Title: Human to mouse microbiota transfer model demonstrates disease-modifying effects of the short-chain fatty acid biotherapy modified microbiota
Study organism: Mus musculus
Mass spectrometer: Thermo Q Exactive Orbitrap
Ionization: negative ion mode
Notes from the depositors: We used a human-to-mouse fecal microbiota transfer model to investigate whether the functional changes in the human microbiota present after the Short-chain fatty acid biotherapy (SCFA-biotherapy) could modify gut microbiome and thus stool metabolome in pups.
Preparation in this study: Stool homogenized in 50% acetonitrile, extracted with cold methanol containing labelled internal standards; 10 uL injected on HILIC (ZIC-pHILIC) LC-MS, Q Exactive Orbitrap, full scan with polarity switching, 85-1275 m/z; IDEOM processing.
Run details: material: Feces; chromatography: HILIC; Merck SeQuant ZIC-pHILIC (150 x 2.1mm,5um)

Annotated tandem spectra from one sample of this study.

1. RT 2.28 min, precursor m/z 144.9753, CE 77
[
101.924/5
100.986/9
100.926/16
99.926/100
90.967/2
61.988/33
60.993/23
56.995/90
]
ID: Unknown.

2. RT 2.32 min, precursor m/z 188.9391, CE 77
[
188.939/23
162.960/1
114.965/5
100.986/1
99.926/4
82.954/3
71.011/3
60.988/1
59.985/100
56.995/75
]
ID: No annotation.

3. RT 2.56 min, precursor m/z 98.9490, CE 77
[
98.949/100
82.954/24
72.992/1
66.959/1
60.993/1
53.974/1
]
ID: No annotation.

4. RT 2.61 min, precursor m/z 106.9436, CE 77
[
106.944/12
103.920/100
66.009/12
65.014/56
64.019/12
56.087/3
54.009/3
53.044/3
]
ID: No annotation.

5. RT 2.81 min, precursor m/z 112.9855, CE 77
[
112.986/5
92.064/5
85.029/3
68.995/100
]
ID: C2F3O2-; most likely C2HF3O2 as [M-H]-. No structure assigned. Likely class: Carboxylic acids and derivatives. (p = 0.95).
Peak assignments: 112.986 C2F3O2- precursor | 68.995 CF3- loss of CO2
Candidates for C2HF3O2 [M-H]-, with the chance of each: Trifluoroacetic acid, O=C(O)C(F)(F)F 0.48 | 2,2-difluoro-2-hydroxyacetyl fluoride, O=C(F)C(O)(F)F 0.10 | difluoromethyl carbonofluoridate, O=C(F)OC(F)F 0.05 | none of these 0.37

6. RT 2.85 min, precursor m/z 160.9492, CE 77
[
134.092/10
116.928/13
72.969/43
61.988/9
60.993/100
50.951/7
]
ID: Not annotated.

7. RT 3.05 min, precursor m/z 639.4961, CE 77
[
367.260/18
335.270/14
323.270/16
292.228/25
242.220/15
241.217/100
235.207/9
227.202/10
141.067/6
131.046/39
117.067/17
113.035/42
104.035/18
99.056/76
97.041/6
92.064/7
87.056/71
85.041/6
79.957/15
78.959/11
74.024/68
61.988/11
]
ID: Composition C36H67N2O7-; not identified further. Likely class: Carboxylic acids and derivatives. (p = 1.00).
Peak assignments: 367.260 C20H35N2O4- | 335.270 C20H35N2O2- | 323.270 C19H35N2O2- | 292.228 C18H30NO2- | 241.217 C15H29O2- | 235.207 C16H27O- | 227.202 C14H27O2- | 141.067 C6H9N2O2- | 131.046 C4H7N2O3- | 117.067 C4H9N2O2- | 113.035 C4H5N2O2- | 104.035 C3H6NO3- | 99.056 C4H7N2O- | 97.041 C4H5N2O- | 87.056 C3H7N2O- | 85.041 C3H5N2O- | 74.024 C2H4NO2-

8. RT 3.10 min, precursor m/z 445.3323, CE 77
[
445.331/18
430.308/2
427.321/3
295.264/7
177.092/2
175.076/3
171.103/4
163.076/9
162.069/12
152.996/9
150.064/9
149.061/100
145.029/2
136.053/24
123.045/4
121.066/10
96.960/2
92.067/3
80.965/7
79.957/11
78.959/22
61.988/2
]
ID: C28H45O4-; most likely C28H46O4 as [M-H]-. No structure assigned. Likely class: Prenol lipids. (p = 1.00).
Peak assignments: 445.331 C28H45O4- precursor | 295.264 C19H35O2- | 163.076 C10H11O2- | 162.069 C10H10O2-• | 149.061 C9H9O2- | 136.053 C8H8O2-• | 121.066 C8H9O-
